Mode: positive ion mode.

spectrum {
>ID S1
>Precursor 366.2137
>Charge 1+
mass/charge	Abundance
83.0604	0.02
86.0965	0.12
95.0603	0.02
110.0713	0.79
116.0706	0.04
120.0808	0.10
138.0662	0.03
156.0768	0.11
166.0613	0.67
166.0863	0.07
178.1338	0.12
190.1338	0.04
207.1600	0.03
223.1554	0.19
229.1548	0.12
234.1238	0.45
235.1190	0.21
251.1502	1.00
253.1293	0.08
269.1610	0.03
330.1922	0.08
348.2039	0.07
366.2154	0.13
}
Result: Ion C17H28N5O4+, likely [M+H]+ of C17H27N5O4; structure open. Elutes at 0.5 min.
Peaks: m/z 366.2154 C17H28N5O4+ (precursor); m/z 348.2039 C17H26N5O3+ (H2O lost); m/z 330.1922 C17H24N5O2+ (2 H2O lost); m/z 253.1293 C11H17N4O3+; m/z 251.1502 C12H19N4O2+; m/z 235.1190 C11H15N4O2+; m/z 234.1238 C12H16N3O2+; m/z 229.1548 C11H21N2O3+; m/z 223.1554 C11H19N4O+; m/z 178.1338 C10H16N3+; m/z 166.0863 C9H12NO2+; m/z 166.0613 C7H8N3O2+; m/z 156.0768 C6H10N3O2+; m/z 120.0808 C8H10N+; m/z 110.0713 C5H8N3+; m/z 86.0965 C5H12N+
Candidates for C17H27N5O4 [M+H]+, with the chance of each: CC(C)CC(N)C(=O)NC(Cc1cnc[nH]1)C(=O)N1CCCC1C(=O)O, p=0.47; CCC(C)C(N)C(=O)NC(Cc1cnc[nH]1)C(=O)N1CCCC1C(=O)O, p=0.11; none of these, p=0.42

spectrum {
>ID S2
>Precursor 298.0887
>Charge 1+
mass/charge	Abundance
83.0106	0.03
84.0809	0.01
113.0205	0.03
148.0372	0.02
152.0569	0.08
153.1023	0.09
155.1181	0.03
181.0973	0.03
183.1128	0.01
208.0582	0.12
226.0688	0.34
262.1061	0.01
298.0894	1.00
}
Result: Ion C11H17NNaO7+, likely [M+Na]+ of C11H17NO7; structure open. Elutes at 0.5 min.
Peaks: m/z 298.0894 C11H17NNaO7+ (precursor); m/z 226.0688 C8H13NNaO5+ (C3H4O2 lost); m/z 208.0582 C8H11NNaO4+ (C3H6O3 lost); m/z 148.0372 C6H7NNaO2+; m/z 113.0205 C3H6NaO3+; m/z 83.0106 C2H4NaO2+
Candidates for C11H17NO7 [M+Na]+, with the chance of each: CC(O)=NC1C2OCC(O2)C(O)C1OC(C)C(=O)O, p=0.48; CC(=O)NC1C2COC(O2)C(O)C1OC(C)C(=O)O, p=0.05; none of these, p=0.47

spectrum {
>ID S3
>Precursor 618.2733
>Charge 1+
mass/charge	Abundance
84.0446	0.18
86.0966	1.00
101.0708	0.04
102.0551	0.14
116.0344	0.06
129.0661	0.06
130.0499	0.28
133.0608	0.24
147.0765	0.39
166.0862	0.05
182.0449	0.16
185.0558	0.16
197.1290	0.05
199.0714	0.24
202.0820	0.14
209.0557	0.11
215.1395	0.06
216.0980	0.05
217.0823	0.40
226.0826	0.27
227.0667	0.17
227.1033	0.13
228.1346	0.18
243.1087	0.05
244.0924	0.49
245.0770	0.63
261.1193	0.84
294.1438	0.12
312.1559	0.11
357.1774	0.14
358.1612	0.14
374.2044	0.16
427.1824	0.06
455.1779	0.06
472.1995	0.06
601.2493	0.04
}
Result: Ion C24H40N7O12+, likely [M+H]+ of C24H39N7O12; structure open. Elutes at 0.6 min.
Peaks: m/z 601.2493 C24H37N6O12+ (NH3 lost); m/z 472.1995 C14H30N7O11+; m/z 455.1779 C19H27N4O9+; m/z 374.2044 C15H28N5O6+; m/z 358.1612 C15H24N3O7+; m/z 357.1774 C15H25N4O6+; m/z 261.1193 C9H17N4O5+; m/z 245.0770 C9H13N2O6+; m/z 244.0924 C9H14N3O5+; m/z 243.1087 C9H15N4O4+; m/z 228.1346 C10H18N3O3+; m/z 227.0667 C9H11N2O5+; m/z 226.0826 C9H12N3O4+; m/z 217.0823 C8H13N2O5+; m/z 216.0980 C8H14N3O4+; m/z 215.1395 C10H19N2O3+; m/z 209.0557 C9H9N2O4+; m/z 202.0820 C7H12N3O4+; m/z 199.0714 C8H11N2O4+; m/z 197.1290 C10H17N2O2+; m/z 185.0558 C7H9N2O4+; m/z 182.0449 C8H8NO4+; m/z 166.0862 C9H12NO2+; m/z 147.0765 C5H11N2O3+; m/z 133.0608 C4H9N2O3+; m/z 130.0499 C5H8NO3+; m/z 129.0661 C5H9N2O2+; m/z 116.0344 C4H6NO3+; m/z 102.0551 C4H8NO2+; m/z 101.0708 C4H9N2O+; m/z 86.0966 C5H12N+; m/z 84.0446 C4H6NO+

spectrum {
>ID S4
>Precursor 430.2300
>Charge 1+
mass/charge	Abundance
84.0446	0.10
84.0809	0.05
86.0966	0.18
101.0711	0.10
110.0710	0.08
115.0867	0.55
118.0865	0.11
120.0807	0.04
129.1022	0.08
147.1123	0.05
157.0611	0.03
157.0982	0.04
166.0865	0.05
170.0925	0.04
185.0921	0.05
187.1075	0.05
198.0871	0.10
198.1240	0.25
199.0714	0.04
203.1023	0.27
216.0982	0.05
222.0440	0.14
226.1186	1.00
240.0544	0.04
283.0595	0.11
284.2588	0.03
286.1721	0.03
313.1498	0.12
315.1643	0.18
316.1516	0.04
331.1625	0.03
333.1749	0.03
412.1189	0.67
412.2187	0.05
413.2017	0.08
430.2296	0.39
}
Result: Ion C18H32N5O7+, likely [M+H]+ of C18H31N5O7; structure open. Elutes at 0.6 min.
Peaks: m/z 430.2296 C18H32N5O7+ (precursor); m/z 413.2017 C18H29N4O7+ (NH3 lost); m/z 412.2187 C18H30N5O6+ (H2O lost); m/z 313.1498 C13H21N4O5+; m/z 226.1186 C10H16N3O3+; m/z 216.0982 C8H14N3O4+; m/z 203.1023 C8H15N2O4+; m/z 199.0714 C8H11N2O4+; m/z 198.1240 C9H16N3O2+; m/z 198.0871 C8H12N3O3+; m/z 187.1075 C8H15N2O3+; m/z 185.0921 C8H13N2O3+; m/z 170.0925 C7H12N3O2+; m/z 166.0865 C9H12NO2+; m/z 147.1123 C6H15N2O2+; m/z 129.1022 C6H13N2O+; m/z 120.0807 C8H10N+; m/z 118.0865 C5H12NO2+; m/z 115.0867 C5H11N2O+; m/z 110.0710 C5H8N3+; m/z 101.0711 C4H9N2O+; m/z 86.0966 C5H12N+; m/z 84.0809 C5H10N+; m/z 84.0446 C4H6NO+
Candidates for C18H31N5O7 [M+H]+, with the chance of each: CC(C)C(NC(=O)C(CO)NC(=O)C(CCC(N)=O)NC(=O)C1CCCN1)C(=O)O (in silico), p=0.18; none of these, p=0.82

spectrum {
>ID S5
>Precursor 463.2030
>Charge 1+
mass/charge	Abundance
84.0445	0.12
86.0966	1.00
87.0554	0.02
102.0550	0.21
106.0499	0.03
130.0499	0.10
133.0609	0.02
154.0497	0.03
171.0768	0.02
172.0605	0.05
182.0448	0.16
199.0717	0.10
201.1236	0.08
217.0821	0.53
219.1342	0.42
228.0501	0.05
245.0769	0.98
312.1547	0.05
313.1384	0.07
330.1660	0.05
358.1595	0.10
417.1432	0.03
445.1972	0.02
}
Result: Ion C18H31N4O10+, likely [M+H]+ of C18H30N4O10; structure open. Class: Polypeptides. Elutes at 0.7 min.
Peaks: m/z 330.1660 C14H24N3O6+; m/z 313.1384 C14H21N2O6+; m/z 312.1547 C14H22N3O5+; m/z 245.0769 C9H13N2O6+; m/z 228.0501 C9H10NO6+; m/z 219.1342 C9H19N2O4+; m/z 217.0821 C8H13N2O5+; m/z 201.1236 C9H17N2O3+; m/z 199.0717 C8H11N2O4+; m/z 182.0448 C8H8NO4+; m/z 172.0605 C7H10NO4+; m/z 130.0499 C5H8NO3+; m/z 102.0550 C4H8NO2+; m/z 86.0966 C5H12N+; m/z 84.0445 C4H6NO+
Candidates for C18H30N4O10 [M+H]+, with the chance of each: CC(C)CC(NC(=O)C(CCC(=O)O)NC(=O)C(N)CC(=O)O)C(=O)NC(CO)C(=O)O (in silico), p=0.06; CCC(C)C(NC(=O)C(CCC(=O)O)NC(=O)C(N)CC(=O)O)C(=O)NC(CO)C(=O)O (in silico), p=0.04; none of these, p=0.90

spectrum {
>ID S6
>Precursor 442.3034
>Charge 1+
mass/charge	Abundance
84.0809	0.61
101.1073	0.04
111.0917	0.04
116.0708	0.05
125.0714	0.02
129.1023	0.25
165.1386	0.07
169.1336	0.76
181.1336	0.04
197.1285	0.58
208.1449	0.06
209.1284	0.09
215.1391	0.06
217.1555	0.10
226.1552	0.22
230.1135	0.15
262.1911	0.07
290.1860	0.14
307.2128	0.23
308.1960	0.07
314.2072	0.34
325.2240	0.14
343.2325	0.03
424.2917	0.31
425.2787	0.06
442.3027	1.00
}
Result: Ion C21H40N5O5+, likely [M+H]+ of C21H39N5O5; structure open. Elutes at 0.7 min.
Peaks: m/z 442.3027 C21H40N5O5+ (precursor); m/z 424.2917 C21H38N5O4+ (H2O lost); m/z 325.2240 C16H29N4O3+; m/z 314.2072 C15H28N3O4+; m/z 308.1960 C16H26N3O3+; m/z 307.2128 C16H27N4O2+; m/z 262.1911 C15H24N3O+; m/z 230.1135 C9H16N3O4+; m/z 226.1552 C11H20N3O2+; m/z 217.1555 C10H21N2O3+; m/z 215.1391 C10H19N2O3+; m/z 209.1284 C11H17N2O2+; m/z 208.1449 C11H18N3O+; m/z 197.1285 C10H17N2O2+; m/z 181.1336 C10H17N2O+; m/z 169.1336 C9H17N2O+; m/z 165.1386 C10H17N2+; m/z 129.1023 C6H13N2O+; m/z 116.0708 C5H10NO2+; m/z 111.0917 C6H11N2+; m/z 101.1073 C5H13N2+; m/z 84.0809 C5H10N+
Candidates for C21H39N5O5 [M+H]+, with the chance of each: CC(C)C(NC(=O)C(NC(=O)C1CCCN1C(=O)C(N)CCCCN)C(C)C)C(=O)O (in silico), p=0.16; none of these, p=0.84

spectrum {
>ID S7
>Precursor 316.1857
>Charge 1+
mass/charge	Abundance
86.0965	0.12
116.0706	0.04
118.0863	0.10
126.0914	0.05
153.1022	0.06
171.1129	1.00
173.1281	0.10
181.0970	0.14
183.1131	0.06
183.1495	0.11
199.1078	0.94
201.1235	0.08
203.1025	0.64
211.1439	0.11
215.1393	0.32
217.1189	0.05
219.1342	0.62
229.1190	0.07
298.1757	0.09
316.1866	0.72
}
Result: Ion C14H26N3O5+, likely [M+H]+ of C14H25N3O5; structure open. Class: Carboxylic acids and derivatives. Elutes at 0.7 min.
Peaks: m/z 316.1866 C14H26N3O5+ (precursor); m/z 298.1757 C14H24N3O4+ (H2O lost); m/z 229.1190 C10H17N2O4+ (C4H9NO lost); m/z 219.1342 C9H19N2O4+ (C5H7NO lost); m/z 217.1189 C9H17N2O4+ (C5H9NO lost); m/z 215.1393 C10H19N2O3+; m/z 211.1439 C11H19N2O2+; m/z 203.1025 C8H15N2O4+; m/z 201.1235 C9H17N2O3+; m/z 199.1078 C9H15N2O3+; m/z 183.1495 C10H19N2O+; m/z 183.1131 C9H15N2O2+; m/z 181.0970 C9H13N2O2+; m/z 173.1281 C8H17N2O2+; m/z 171.1129 C8H15N2O2+; m/z 153.1022 C8H13N2O+; m/z 126.0914 C7H12NO+; m/z 118.0863 C5H12NO2+; m/z 116.0706 C5H10NO2+; m/z 86.0965 C5H12N+
Candidates for C14H25N3O5 [M+H]+, with the chance of each: Pro-Thr-Val, CC(C)C(NC(=O)C(NC(=O)C1CCCN1)C(C)O)C(=O)O, p=0.45; none of these, p=0.55

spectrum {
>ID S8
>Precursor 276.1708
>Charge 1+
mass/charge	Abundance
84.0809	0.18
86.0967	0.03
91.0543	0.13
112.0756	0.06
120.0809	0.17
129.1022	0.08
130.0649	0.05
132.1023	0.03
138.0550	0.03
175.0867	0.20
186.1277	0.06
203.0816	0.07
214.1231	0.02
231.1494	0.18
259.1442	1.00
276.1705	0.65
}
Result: The ion is C15H22N3O2+. Class: Carboxylic acids and derivatives. Elutes at 0.8 min.
Peaks: m/z 276.1705 C15H22N3O2+ (precursor); m/z 259.1442 C15H19N2O2+ (NH3 lost); m/z 231.1494 C14H19N2O+ (CH3NO lost); m/z 203.0816 C11H11N2O2+ (C4H11N lost); m/z 186.1277 C13H16N+ (C2H6N2O2 lost); m/z 175.0867 C10H11N2O+; m/z 130.0649 C9H8N+; m/z 129.1022 C6H13N2O+; m/z 120.0809 C8H10N+; m/z 112.0756 C6H10NO+; m/z 91.0543 C7H7+; m/z 84.0809 C5H10N+
Candidates for C15H21N3O2 [M+H]+, with the chance of each: 3-(4-aminobutyl)-6-benzylpiperazine-2,5-dione, NCCCCC1NC(=O)C(Cc2ccccc2)NC1=O, p=0.41; none of these, p=0.59

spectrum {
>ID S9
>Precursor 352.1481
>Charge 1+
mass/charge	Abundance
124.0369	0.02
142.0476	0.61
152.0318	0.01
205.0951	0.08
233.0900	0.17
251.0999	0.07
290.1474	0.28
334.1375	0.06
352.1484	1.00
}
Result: Ion C14H23N3NaO6+, likely [M+Na]+ of C14H23N3O6; structure open. Elutes at 0.8 min.
Peaks: m/z 352.1484 C14H23N3NaO6+ (precursor); m/z 334.1375 C14H21N3NaO5+ (H2O lost); m/z 290.1474 C13H21N3NaO3+ (CH2O3 lost); m/z 251.0999 C10H16N2NaO4+; m/z 233.0900 C10H14N2NaO3+; m/z 205.0951 C9H14N2NaO2+; m/z 142.0476 C4H9NNaO3+

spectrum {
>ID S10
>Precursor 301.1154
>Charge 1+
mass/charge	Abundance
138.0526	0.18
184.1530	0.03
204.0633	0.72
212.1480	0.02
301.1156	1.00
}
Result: Ion C14H18N2NaO4+, likely [M+Na]+ of C14H18N2O4; structure open. Class: Carboxylic acids and derivatives. Elutes at 0.8 min.
Peaks: m/z 301.1156 C14H18N2NaO4+ (precursor); m/z 204.0633 C9H11NNaO3+ (C5H7NO lost); m/z 138.0526 C5H9NNaO2+
Candidates for C14H18N2O4 [M+Na]+, with the chance of each: tyrosyl-proline, NC(Cc1ccc(O)cc1)C(=O)N1CCCC1C(=O)O, p=0.11; prolyltyrosine, O=C(O)C(Cc1ccc(O)cc1)NC(=O)C1CCCN1, p=0.08; none of these, p=0.81

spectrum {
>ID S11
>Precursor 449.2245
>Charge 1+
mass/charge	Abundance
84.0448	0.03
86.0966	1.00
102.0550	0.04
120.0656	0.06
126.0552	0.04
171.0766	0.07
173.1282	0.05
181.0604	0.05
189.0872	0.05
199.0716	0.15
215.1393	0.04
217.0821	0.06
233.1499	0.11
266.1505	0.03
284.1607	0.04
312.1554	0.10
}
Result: Ion C18H33N4O9+, likely [M+H]+ of C18H32N4O9; structure open. Class: Polypeptides. Elutes at 0.8 min.
Peaks: m/z 312.1554 C14H22N3O5+; m/z 284.1607 C13H22N3O4+; m/z 233.1499 C10H21N2O4+; m/z 217.0821 C8H13N2O5+; m/z 215.1393 C10H19N2O3+; m/z 199.0716 C8H11N2O4+; m/z 189.0872 C7H13N2O4+; m/z 181.0604 C8H9N2O3+; m/z 173.1282 C8H17N2O2+; m/z 171.0766 C7H11N2O3+; m/z 126.0552 C6H8NO2+; m/z 120.0656 C4H10NO3+; m/z 102.0550 C4H8NO2+; m/z 86.0966 C5H12N+
Candidates for C18H32N4O9 [M+H]+, with the chance of each: CCC(C)C(NC(=O)C(CO)NC(=O)C(N)CCC(=O)O)C(=O)NC(C(=O)O)C(C)O (in silico), p=0.09; CC(C)CC(NC(=O)C(CO)NC(=O)C(N)CCC(=O)O)C(=O)NC(C(=O)O)C(C)O (in silico), p=0.03; none of these, p=0.88

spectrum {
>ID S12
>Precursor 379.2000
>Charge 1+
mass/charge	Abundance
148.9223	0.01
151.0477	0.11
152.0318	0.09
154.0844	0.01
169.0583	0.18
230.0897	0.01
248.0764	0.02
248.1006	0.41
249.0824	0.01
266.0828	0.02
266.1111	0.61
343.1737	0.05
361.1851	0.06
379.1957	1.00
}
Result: No confident match or formula. Elutes at 1.0 min.

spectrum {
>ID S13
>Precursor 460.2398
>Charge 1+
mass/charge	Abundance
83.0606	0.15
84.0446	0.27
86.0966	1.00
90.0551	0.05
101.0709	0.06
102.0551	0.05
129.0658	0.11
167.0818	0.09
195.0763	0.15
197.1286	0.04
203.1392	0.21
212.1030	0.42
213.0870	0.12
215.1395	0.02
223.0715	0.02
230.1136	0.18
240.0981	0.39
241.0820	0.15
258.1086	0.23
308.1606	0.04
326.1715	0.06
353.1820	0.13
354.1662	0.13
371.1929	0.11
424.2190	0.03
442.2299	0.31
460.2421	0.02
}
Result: Ion C19H34N5O8+, likely [M+H]+ of C19H33N5O8; structure open. Class: Polypeptides. Elutes at 1.0 min.
Peaks: m/z 460.2421 C19H34N5O8+ (precursor); m/z 442.2299 C19H32N5O7+ (H2O lost); m/z 371.1929 C16H27N4O6+ (C3H7NO2 lost); m/z 354.1662 C16H24N3O6+; m/z 353.1820 C16H25N4O5+; m/z 326.1715 C15H24N3O5+; m/z 308.1606 C15H22N3O4+; m/z 258.1086 C10H16N3O5+; m/z 241.0820 C10H13N2O5+; m/z 240.0981 C10H14N3O4+; m/z 230.1136 C9H16N3O4+; m/z 213.0870 C9H13N2O4+; m/z 212.1030 C9H14N3O3+; m/z 203.1392 C9H19N2O3+; m/z 195.0763 C9H11N2O3+; m/z 167.0818 C8H11N2O2+; m/z 129.0658 C5H9N2O2+; m/z 102.0551 C4H8NO2+; m/z 101.0709 C4H9N2O+; m/z 90.0551 C3H8NO2+; m/z 86.0966 C5H12N+; m/z 84.0446 C4H6NO+; m/z 83.0606 C4H7N2+

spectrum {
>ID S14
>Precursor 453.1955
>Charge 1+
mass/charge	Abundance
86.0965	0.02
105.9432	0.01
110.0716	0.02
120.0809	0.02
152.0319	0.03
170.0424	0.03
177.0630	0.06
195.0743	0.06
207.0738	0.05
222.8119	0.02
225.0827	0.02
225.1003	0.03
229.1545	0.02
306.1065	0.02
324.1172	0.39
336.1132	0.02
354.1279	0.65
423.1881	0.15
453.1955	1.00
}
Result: Ion C18H30N4NaO8+, likely [M+Na]+ of C18H30N4O8; structure open. This ion alone may not settle the call. Elutes at 1.1 min.
Peaks: m/z 453.1955 C18H30N4NaO8+ (precursor); m/z 354.1279 C13H21N3NaO7+ (C5H9NO lost); m/z 324.1172 C12H19N3NaO6+; m/z 225.1003 C12H14N2NaO+; m/z 207.0738 C8H12N2NaO3+; m/z 195.0743 C7H12N2NaO3+; m/z 152.0319 C5H7NNaO3+

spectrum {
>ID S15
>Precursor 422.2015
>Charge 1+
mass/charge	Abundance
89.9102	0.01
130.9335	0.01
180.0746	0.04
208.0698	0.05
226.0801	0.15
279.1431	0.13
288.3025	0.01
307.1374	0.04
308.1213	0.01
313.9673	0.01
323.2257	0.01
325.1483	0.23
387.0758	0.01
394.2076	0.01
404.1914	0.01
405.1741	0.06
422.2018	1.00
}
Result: Ion C17H29N5NaO6+, likely [M+Na]+ of C17H29N5O6; structure open. Class: Carboxylic acids and derivatives. Elutes at 1.1 min.
Peaks: m/z 422.2018 C17H29N5NaO6+ (precursor); m/z 405.1741 C17H26N4NaO6+ (NH3 lost); m/z 404.1914 C17H27N5NaO5+ (H2O lost); m/z 394.2076 C16H29N5NaO5+ (CO lost); m/z 325.1483 C12H22N4NaO5+ (C5H7NO lost); m/z 308.1213 C12H19N3NaO5+; m/z 307.1374 C12H20N4NaO4+; m/z 279.1431 C11H20N4NaO3+; m/z 226.0801 C7H13N3NaO4+; m/z 208.0698 C7H11N3NaO3+; m/z 180.0746 C6H11N3NaO2+
Candidates for C17H29N5O6 [M+Na]+, with the chance of each: CC(C)C(NC(=O)C(CCC(N)=O)NC(=O)CN)C(=O)N1CCCC1C(=O)O, p=0.08; CC(NC(=O)C(N)CC(N)=O)C(=O)NC(C(=O)N1CCCC1C(=O)O)C(C)C (in silico), p=0.05; CC(C)C(NC(=O)CNC(=O)C(N)CCC(N)=O)C(=O)N1CCCC1C(=O)O (in silico), p=0.03; none of these, p=0.84

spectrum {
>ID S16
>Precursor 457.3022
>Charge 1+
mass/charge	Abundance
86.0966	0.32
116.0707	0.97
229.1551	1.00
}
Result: The ion is C22H41N4O6+. Class: Carboxylic acids and derivatives. Elutes at 1.1 min.
Peaks: m/z 229.1551 C11H21N2O3+; m/z 116.0707 C5H10NO2+; m/z 86.0966 C5H12N+

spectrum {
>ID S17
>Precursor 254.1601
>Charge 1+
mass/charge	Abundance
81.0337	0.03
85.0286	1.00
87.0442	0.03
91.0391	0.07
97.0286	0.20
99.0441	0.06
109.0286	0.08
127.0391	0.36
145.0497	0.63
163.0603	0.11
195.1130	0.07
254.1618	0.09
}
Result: Ion C10H24NO6+, likely [M+NH4]+ of C10H20O6; structure open. Elutes at 1.1 min.
Peaks: m/z 254.1618 C10H24NO6+ (precursor); m/z 127.0391 C6H7O3+; m/z 109.0286 C6H5O2+; m/z 99.0441 C5H7O2+; m/z 97.0286 C5H5O2+; m/z 91.0391 C3H7O3+; m/z 85.0286 C4H5O2+
Candidates for C10H20O6 [M+NH4]+, with the chance of each: Butyl-a-glucopyranoside, CCCCOC1OC(CO)C(O)C(O)C1O, p=0.29; 2-butan-2-yloxy-6-(hydroxymethyl)oxane-3,4,5-triol, CCC(C)OC1OC(CO)C(O)C(O)C1O, p=0.09; 2-(hydroxymethyl)-6-(2-methylpropoxy)oxane-3,4,5-triol, CC(C)COC1OC(CO)C(O)C(O)C1O, p=0.07; n-butyl-beta-d-fructopyranoside, CCCCOC1(CO)OCC(O)C(O)C1O, p=0.03; none of these, p=0.52

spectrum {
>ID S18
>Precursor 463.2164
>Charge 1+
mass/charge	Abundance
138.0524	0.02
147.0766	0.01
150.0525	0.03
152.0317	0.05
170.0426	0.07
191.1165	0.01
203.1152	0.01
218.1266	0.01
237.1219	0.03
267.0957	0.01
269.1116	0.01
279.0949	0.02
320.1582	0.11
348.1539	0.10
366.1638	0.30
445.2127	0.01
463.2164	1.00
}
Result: Ion C20H32N4NaO7+, likely [M+Na]+ of C20H32N4O7; structure open. Class: Polypeptides. Elutes at 1.2 min.
Peaks: m/z 463.2164 C20H32N4NaO7+ (precursor); m/z 366.1638 C15H25N3NaO6+ (C5H7NO lost); m/z 348.1539 C15H23N3NaO5+; m/z 320.1582 C14H23N3NaO4+; m/z 279.0949 C11H16N2NaO5+; m/z 237.1219 C10H18N2NaO3+; m/z 203.1152 C10H16N2NaO+; m/z 170.0426 C5H9NNaO4+; m/z 152.0317 C5H7NNaO3+; m/z 150.0525 C6H9NNaO2+; m/z 138.0524 C5H9NNaO2+
Candidates for C20H32N4O7 [M+Na]+, with the chance of each: CC(C)C(NC(=O)C1CCCN1)C(=O)NC(CCC(=O)O)C(=O)N1CCCC1C(=O)O (in silico), p=0.16; none of these, p=0.84

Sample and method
Listed for the study as a whole: Pseudomonas, Bacillus
Acquired on: Q Exactive
Sample: medium: LB; time: 96 hours; strain: 1606
Data set: Pseud Bac timecourse
